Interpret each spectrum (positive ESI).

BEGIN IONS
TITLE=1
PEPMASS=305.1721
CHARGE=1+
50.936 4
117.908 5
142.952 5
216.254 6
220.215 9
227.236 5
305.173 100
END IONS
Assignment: No annotation. Retention time: 27.3 min.

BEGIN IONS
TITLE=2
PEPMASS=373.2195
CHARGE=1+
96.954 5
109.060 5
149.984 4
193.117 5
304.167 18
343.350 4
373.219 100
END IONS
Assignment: No annotation. Retention time: 26.6 min.

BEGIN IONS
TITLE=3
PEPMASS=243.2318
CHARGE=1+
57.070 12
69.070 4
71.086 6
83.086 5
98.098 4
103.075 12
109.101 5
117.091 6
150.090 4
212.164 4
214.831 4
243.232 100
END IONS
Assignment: C15H31O2+; most likely C15H30O2 as [M+H]+. No structure assigned. Retention time: 27.1 min.
Peaks: 57.070 C4H9+ | 69.070 C5H9+ | 71.086 C5H11+ | 83.086 C6H11+ | 103.075 C5H11O2+ | 109.101 C8H13+ | 117.091 C6H13O2+ | 243.232 precursor
Structure candidates for C15H30O2 [M+H]+, most likely first: Methyl tetradecanoate, CCCCCCCCCCCCCC(=O)OC (22%) | Pentadecanoic acid, CCCCCCCCCCCCCCC(=O)O (4%) | none of these (74%)

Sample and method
Listed for the study as a whole: Synechococcus, environmental samples
Mass spectrometer: Q Exactive HF
Preparation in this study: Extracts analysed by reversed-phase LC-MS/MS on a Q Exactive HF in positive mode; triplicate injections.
Method: positive mode LC-MS/MS, Q Exactive HF
Material: algae extract
Title: DOM Interlab-LCMS 2021 - Lab24
